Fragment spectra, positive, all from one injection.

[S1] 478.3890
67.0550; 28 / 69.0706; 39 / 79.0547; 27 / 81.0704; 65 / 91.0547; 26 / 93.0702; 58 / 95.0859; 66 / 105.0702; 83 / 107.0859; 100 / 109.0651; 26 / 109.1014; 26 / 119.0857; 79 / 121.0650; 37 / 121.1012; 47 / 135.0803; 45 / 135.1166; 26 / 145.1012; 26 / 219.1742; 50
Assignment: Likely formula C29H48O4 ([M+NH4]+, ion C29H52NO4+). Energy setting: 27.5.
Fragment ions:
- m/z 67.0550 C5H7+
- m/z 69.0706 C5H9+
- m/z 79.0547 C6H7+
- m/z 81.0704 C6H9+
- m/z 91.0547 C7H7+
- m/z 93.0702 C7H9+
- m/z 95.0859 C7H11+
- m/z 105.0702 C8H9+
- m/z 107.0859 C8H11+
- m/z 109.0651 C7H9O+
- m/z 109.1014 C8H13+
- m/z 119.0857 C9H11+
- m/z 121.0650 C8H9O+
- m/z 121.1012 C9H13+
- m/z 135.0803 C9H11O+
- m/z 135.1166 C10H15+
- m/z 145.1012 C11H13+
- m/z 219.1742 C15H23O+

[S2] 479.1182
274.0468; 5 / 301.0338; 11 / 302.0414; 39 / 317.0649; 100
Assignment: Composition C22H23O12+; not identified further. Energy setting: 27.5.
Fragment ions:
- m/z 301.0338 C15H9O7+
- m/z 317.0649 C16H13O7+

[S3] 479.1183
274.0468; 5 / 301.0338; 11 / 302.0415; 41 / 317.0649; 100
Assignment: Composition C22H23O12+; not identified further. Energy setting: 27.5.
Fragment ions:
- m/z 301.0338 C15H9O7+
- m/z 302.0415 C15H10O7+•
- m/z 317.0649 C16H13O7+

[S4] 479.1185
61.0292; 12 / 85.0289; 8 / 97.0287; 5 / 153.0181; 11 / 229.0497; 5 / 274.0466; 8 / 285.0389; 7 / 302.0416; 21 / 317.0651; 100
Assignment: Level 2: Isorhamnetin-3-O-glucoside | C22H22O12 | [M+H]+ | COc1cc(-c2oc3cc(O)cc(O)c3c(=O)c2OC2OC(CO)C(O)C(O)C2O)ccc1O Regioisomers cannot be ruled out by MS2. Energy setting: 27.5.
Fragment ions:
- m/z 61.0292 C2H5O2+
- m/z 85.0289 C4H5O2+
- m/z 97.0287 C5H5O2+
- m/z 153.0181 C7H5O4+
- m/z 229.0497 C13H9O4+
- m/z 285.0389 C15H9O6+
- m/z 302.0416 C15H10O7+•
- m/z 317.0651 C16H13O7+

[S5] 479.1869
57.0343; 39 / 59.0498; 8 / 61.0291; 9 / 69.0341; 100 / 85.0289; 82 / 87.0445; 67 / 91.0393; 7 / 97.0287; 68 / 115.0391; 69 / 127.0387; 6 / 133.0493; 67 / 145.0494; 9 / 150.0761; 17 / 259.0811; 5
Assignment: Likely formula C19H27NO12 ([M+NH4]+, ion C19H31N2O12+). Energy setting: 27.5.
Possible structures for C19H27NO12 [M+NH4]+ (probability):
- O=[N+]([O-])CCc1ccc(OC2OC(COC3OCC(O)(CO)C3O)C(O)C(O)C2O)cc1, p=0.50
- something else, p=0.50
Fragment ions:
- m/z 57.0343 C3H5O+
- m/z 59.0498 C3H7O+
- m/z 61.0291 C2H5O2+
- m/z 69.0341 C4H5O+
- m/z 85.0289 C4H5O2+
- m/z 87.0445 C4H7O2+
- m/z 91.0393 C3H7O3+
- m/z 97.0287 C5H5O2+
- m/z 115.0391 C5H7O3+
- m/z 127.0387 C6H7O3+
- m/z 133.0493 C5H9O4+
- m/z 145.0494 C6H9O4+
- m/z 150.0761 C5H12NO4+
- m/z 259.0811 C11H15O7+

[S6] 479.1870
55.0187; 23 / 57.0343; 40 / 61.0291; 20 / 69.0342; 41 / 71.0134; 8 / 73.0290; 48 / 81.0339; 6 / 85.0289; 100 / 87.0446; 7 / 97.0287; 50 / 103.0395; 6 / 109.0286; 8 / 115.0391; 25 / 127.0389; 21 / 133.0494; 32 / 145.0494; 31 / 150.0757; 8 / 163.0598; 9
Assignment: [M+NH4]+, C19H27NO12, O=[N+]([O-])CCc1ccc(OC2OC(COC3OCC(O)C(O)C3O)C(O)C(O)C2O)cc1, Thalictricoside [level 2] Regioisomers cannot be ruled out by MS2. Energy setting: 27.5.
Fragment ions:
- m/z 55.0187 C3H3O+
- m/z 57.0343 C3H5O+
- m/z 61.0291 C2H5O2+
- m/z 69.0342 C4H5O+
- m/z 71.0134 C3H3O2+
- m/z 73.0290 C3H5O2+
- m/z 81.0339 C5H5O+
- m/z 85.0289 C4H5O2+
- m/z 87.0446 C4H7O2+
- m/z 97.0287 C5H5O2+
- m/z 103.0395 C4H7O3+
- m/z 109.0286 C6H5O2+
- m/z 115.0391 C5H7O3+
- m/z 127.0389 C6H7O3+
- m/z 133.0494 C5H9O4+
- m/z 145.0494 C6H9O4+
- m/z 150.0757 C5H12NO4+
- m/z 163.0598 C6H11O5+

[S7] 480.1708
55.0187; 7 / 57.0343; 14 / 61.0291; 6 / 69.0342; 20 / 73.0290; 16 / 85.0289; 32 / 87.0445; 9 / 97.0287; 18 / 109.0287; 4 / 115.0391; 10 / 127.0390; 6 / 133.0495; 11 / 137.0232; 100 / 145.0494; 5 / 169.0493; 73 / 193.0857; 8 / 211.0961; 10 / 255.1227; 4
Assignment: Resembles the [M+NH4]+ spectrum of Gaultherin (COC(=O)c1ccccc1OC1OC(COC2OCC(O)C(O)C2O)C(O)C(O)C1O, m/z 464.1763); the precursor differs by +O. 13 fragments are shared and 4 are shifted. So [M+NH4]+ of C19H26O13. The formula is firmer than the structure. Energy setting: 27.5.
Fragment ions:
- m/z 55.0187 C3H3O+
- m/z 57.0343 C3H5O+
- m/z 61.0291 C2H5O2+
- m/z 69.0342 C4H5O+
- m/z 73.0290 C3H5O2+
- m/z 85.0289 C4H5O2+
- m/z 87.0445 C4H7O2+
- m/z 97.0287 C5H5O2+
- m/z 109.0287 C6H5O2+
- m/z 115.0391 C5H7O3+
- m/z 127.0390 C6H7O3+
- m/z 133.0495 C5H9O4+
- m/z 137.0232 C7H5O3+
- m/z 145.0494 C6H9O4+
- m/z 169.0493 C8H9O4+

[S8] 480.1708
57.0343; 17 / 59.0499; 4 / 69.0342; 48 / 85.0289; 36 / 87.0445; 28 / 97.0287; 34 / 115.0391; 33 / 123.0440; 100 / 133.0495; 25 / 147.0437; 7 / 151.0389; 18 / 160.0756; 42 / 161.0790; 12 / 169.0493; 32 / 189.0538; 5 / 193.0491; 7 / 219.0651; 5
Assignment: Composition C19H30NO13+; not identified further. Likely class: Organooxygen compounds. Energy setting: 27.5.
Fragment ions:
- m/z 57.0343 C3H5O+
- m/z 59.0499 C3H7O+
- m/z 69.0342 C4H5O+
- m/z 85.0289 C4H5O2+
- m/z 87.0445 C4H7O2+
- m/z 97.0287 C5H5O2+
- m/z 115.0391 C5H7O3+
- m/z 123.0440 C7H7O2+
- m/z 133.0495 C5H9O4+
- m/z 147.0437 C9H7O2+
- m/z 151.0389 C8H7O3+
- m/z 160.0756 C10H10NO+
- m/z 169.0493 C8H9O4+
- m/z 193.0491 C10H9O4+
- m/z 219.0651 C12H11O4+

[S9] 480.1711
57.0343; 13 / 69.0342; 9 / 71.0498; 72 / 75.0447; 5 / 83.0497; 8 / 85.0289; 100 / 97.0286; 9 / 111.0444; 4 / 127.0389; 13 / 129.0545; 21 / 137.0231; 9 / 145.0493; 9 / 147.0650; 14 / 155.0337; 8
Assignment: Likely formula C19H26O13 ([M+NH4]+, ion C19H30NO13+). Energy setting: 27.5.
Fragment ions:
- m/z 57.0343 C3H5O+
- m/z 69.0342 C4H5O+
- m/z 71.0498 C4H7O+
- m/z 75.0447 C3H7O2+
- m/z 83.0497 C5H7O+
- m/z 85.0289 C4H5O2+
- m/z 97.0286 C5H5O2+
- m/z 111.0444 C6H7O2+
- m/z 127.0389 C6H7O3+
- m/z 129.0545 C6H9O3+
- m/z 137.0231 C7H5O3+
- m/z 145.0493 C6H9O4+
- m/z 147.0650 C6H11O4+
- m/z 155.0337 C7H7O4+

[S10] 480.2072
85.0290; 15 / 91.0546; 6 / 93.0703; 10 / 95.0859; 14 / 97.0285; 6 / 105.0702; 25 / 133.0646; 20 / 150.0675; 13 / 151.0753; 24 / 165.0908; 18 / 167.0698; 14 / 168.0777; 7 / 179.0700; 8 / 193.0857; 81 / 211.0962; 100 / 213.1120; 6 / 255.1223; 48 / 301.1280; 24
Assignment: Likely formula C20H30O12 ([M+NH4]+, ion C20H34NO12+). Energy setting: 27.5.
Fragment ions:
- m/z 85.0290 C4H5O2+
- m/z 91.0546 C7H7+
- m/z 93.0703 C7H9+
- m/z 95.0859 C7H11+
- m/z 97.0285 C5H5O2+
- m/z 105.0702 C8H9+
- m/z 133.0646 C9H9O+
- m/z 150.0675 C9H10O2+•
- m/z 151.0753 C9H11O2+
- m/z 165.0908 C10H13O2+
- m/z 167.0698 C9H11O3+
- m/z 179.0700 C10H11O3+
- m/z 193.0857 C11H13O3+
- m/z 211.0962 C11H15O4+
- m/z 213.1120 C11H17O4+
- m/z 255.1223 C13H19O5+
- m/z 301.1280 C14H21O7+

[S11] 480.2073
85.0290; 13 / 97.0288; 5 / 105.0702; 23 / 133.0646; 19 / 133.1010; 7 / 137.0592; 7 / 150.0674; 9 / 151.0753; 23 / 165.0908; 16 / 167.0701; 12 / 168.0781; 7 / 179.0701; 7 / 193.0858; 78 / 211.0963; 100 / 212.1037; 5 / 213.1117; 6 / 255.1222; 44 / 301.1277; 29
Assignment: Likely formula C20H30O12 ([M+NH4]+, ion C20H34NO12+). Energy setting: 27.5.
Fragment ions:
- m/z 85.0290 C4H5O2+
- m/z 97.0288 C5H5O2+
- m/z 105.0702 C8H9+
- m/z 133.0646 C9H9O+
- m/z 133.1010 C10H13+
- m/z 137.0592 C8H9O2+
- m/z 151.0753 C9H11O2+
- m/z 165.0908 C10H13O2+
- m/z 167.0701 C9H11O3+
- m/z 179.0701 C10H11O3+
- m/z 193.0858 C11H13O3+
- m/z 211.0963 C11H15O4+
- m/z 213.1117 C11H17O4+
- m/z 255.1222 C13H19O5+
- m/z 301.1277 C14H21O7+

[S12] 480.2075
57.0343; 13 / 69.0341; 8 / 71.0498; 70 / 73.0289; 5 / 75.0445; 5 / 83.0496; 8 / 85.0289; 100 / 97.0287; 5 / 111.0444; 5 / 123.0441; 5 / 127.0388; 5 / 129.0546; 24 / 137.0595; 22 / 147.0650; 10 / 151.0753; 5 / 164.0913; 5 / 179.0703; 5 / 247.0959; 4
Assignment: [M+NH4]+ of C20H30O12. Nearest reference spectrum Verbasoside, CC1OC(OC2C(O)C(CO)OC(OCCc3ccc(O)c(O)c3)C2O)C(O)C(O)C1O; the fit is partial, so an isomer is as likely. Energy setting: 27.5.
Fragment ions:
- m/z 57.0343 C3H5O+
- m/z 69.0341 C4H5O+
- m/z 71.0498 C4H7O+
- m/z 73.0289 C3H5O2+
- m/z 75.0445 C3H7O2+
- m/z 83.0496 C5H7O+
- m/z 85.0289 C4H5O2+
- m/z 97.0287 C5H5O2+
- m/z 111.0444 C6H7O2+
- m/z 127.0388 C6H7O3+
- m/z 129.0546 C6H9O3+
- m/z 137.0595 C8H9O2+
- m/z 147.0650 C6H11O4+
- m/z 151.0753 C9H11O2+
- m/z 179.0703 C10H11O3+

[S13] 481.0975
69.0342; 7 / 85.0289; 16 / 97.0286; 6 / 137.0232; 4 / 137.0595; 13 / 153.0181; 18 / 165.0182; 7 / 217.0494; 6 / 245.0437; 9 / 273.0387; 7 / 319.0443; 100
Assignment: [M+H]+, C21H20O13, c1(=O)c(OC2OC(CO)C(O)C(O)C2O)c(-c2cc(O)c(O)c(O)c2)oc2cc(O)cc(O)c12, Myricetin-3-O-galactoside [level 2] Regioisomers cannot be ruled out by MS2. Energy setting: 27.5.
Fragment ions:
- m/z 69.0342 C4H5O+
- m/z 85.0289 C4H5O2+
- m/z 97.0286 C5H5O2+
- m/z 137.0232 C7H5O3+
- m/z 153.0181 C7H5O4+
- m/z 165.0182 C8H5O4+
- m/z 217.0494 C12H9O4+
- m/z 319.0443 C15H11O8+

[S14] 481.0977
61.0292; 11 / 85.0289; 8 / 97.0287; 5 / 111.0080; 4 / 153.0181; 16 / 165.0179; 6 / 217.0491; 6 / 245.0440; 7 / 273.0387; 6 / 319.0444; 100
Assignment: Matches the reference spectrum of Myricetin-3-O-galactoside. Formula C21H20O13, ion [M+H]+, structure O=c1c(OC2OC(CO)C(O)C(O)C2O)c(-c2cc(O)c(O)c(O)c2)oc2cc(O)cc(O)c12. No standard was run, so an isomer is possible. Energy setting: 27.5.
Fragment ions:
- m/z 61.0292 C2H5O2+
- m/z 85.0289 C4H5O2+
- m/z 97.0287 C5H5O2+
- m/z 111.0080 C5H3O3+
- m/z 153.0181 C7H5O4+
- m/z 165.0179 C8H5O4+
- m/z 217.0491 C12H9O4+
- m/z 245.0440 C13H9O5+
- m/z 319.0444 C15H11O8+

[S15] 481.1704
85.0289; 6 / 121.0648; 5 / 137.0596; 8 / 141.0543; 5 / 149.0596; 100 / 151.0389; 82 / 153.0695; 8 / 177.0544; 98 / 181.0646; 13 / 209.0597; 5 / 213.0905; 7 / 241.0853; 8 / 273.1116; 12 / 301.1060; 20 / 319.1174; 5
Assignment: Likely formula C23H28O11 ([M+H]+, ion C23H29O11+). Energy setting: 27.5.
Fragment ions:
- m/z 85.0289 C4H5O2+
- m/z 121.0648 C8H9O+
- m/z 137.0596 C8H9O2+
- m/z 141.0543 C7H9O3+
- m/z 149.0596 C9H9O2+
- m/z 151.0389 C8H7O3+
- m/z 153.0695 C12H9+
- m/z 177.0544 C10H9O3+
- m/z 181.0646 C13H9O+
- m/z 209.0597 C14H9O2+
- m/z 213.0905 C14H13O2+
- m/z 241.0853 C15H13O3+
- m/z 273.1116 C16H17O4+
- m/z 319.1174 C17H19O6+

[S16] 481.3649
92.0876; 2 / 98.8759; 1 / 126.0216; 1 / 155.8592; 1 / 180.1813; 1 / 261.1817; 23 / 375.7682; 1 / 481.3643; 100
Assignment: Unknown. Energy setting: 27.5.

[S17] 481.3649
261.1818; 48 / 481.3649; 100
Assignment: Unknown. Energy setting: 27.5.

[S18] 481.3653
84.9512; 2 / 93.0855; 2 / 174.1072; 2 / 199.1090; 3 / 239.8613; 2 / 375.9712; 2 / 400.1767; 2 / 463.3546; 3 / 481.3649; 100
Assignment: Unknown. Energy setting: 27.5.

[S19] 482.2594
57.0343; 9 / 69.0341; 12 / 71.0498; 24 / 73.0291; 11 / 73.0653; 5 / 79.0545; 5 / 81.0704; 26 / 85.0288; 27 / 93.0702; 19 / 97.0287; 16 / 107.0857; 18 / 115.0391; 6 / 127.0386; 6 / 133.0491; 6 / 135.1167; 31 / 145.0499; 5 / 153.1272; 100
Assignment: Likely formula C21H36O11 ([M+NH4]+, ion C21H40NO11+). Energy setting: 27.5.
Possible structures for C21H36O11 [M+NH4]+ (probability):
- C=CC1(C)CCC(C(C)(C)OC2OC(COC3OCC(O)(CO)C3O)C(O)C(O)C2O)O1, p=0.13
- CC1(C)C2CCC(O)(COC3OC(COC4OCC(O)(CO)C4O)C(O)C(O)C3O)C1C2, p=0.04
- CC1(C)OC2(C)CCC1CC2OC1OC(COC2OCC(O)(CO)C2O)C(O)C(O)C1O, p=0.04
- Linalool oxide D 3-[apiosyl-(1->6)-glucoside], C=CC1(C)CCC(OC2OC(COC3OCC(O)(CO)C3O)C(O)C(O)C2O)C(C)(C)O1, p=0.04
- something else, p=0.75
Fragment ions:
- m/z 57.0343 C3H5O+
- m/z 69.0341 C4H5O+
- m/z 71.0498 C4H7O+
- m/z 73.0291 C3H5O2+
- m/z 73.0653 C4H9O+
- m/z 79.0545 C6H7+
- m/z 81.0704 C6H9+
- m/z 85.0288 C4H5O2+
- m/z 93.0702 C7H9+
- m/z 97.0287 C5H5O2+
- m/z 107.0857 C8H11+
- m/z 115.0391 C5H7O3+
- m/z 127.0386 C6H7O3+
- m/z 133.0491 C5H9O4+
- m/z 135.1167 C10H15+
- m/z 145.0499 C6H9O4+
- m/z 153.1272 C10H17O+

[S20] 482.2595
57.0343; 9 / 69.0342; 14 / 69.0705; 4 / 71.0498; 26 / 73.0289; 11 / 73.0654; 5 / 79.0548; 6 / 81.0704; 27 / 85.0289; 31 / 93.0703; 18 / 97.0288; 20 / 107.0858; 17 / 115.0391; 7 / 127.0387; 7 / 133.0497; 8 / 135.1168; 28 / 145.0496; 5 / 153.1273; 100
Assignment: Likely formula C21H36O11 ([M+NH4]+, ion C21H40NO11+). Energy setting: 27.5.
Possible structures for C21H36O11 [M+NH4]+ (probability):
- C=CC1(C)CCC(C(C)(C)OC2OC(COC3OCC(O)(CO)C3O)C(O)C(O)C2O)O1, p=0.13
- CC1(C)C2CCC(O)(COC3OC(COC4OCC(O)(CO)C4O)C(O)C(O)C3O)C1C2, p=0.04
- CC1(C)OC2(C)CCC1CC2OC1OC(COC2OCC(O)(CO)C2O)C(O)C(O)C1O, p=0.04
- Linalool oxide D 3-[apiosyl-(1->6)-glucoside], C=CC1(C)CCC(OC2OC(COC3OCC(O)(CO)C3O)C(O)C(O)C2O)C(C)(C)O1, p=0.04
- something else, p=0.75
Fragment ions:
- m/z 57.0343 C3H5O+
- m/z 69.0342 C4H5O+
- m/z 69.0705 C5H9+
- m/z 71.0498 C4H7O+
- m/z 73.0289 C3H5O2+
- m/z 73.0654 C4H9O+
- m/z 79.0548 C6H7+
- m/z 81.0704 C6H9+
- m/z 85.0289 C4H5O2+
- m/z 93.0703 C7H9+
- m/z 97.0288 C5H5O2+
- m/z 107.0858 C8H11+
- m/z 115.0391 C5H7O3+
- m/z 127.0387 C6H7O3+
- m/z 133.0497 C5H9O4+
- m/z 135.1168 C10H15+
- m/z 145.0496 C6H9O4+
- m/z 153.1273 C10H17O+

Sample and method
Organism listed for the study: Illicium henryi
Instrument: Q Exactive
Dataset: Reference metabolome of Illicium henryi, several tissues, redundant spectra removed
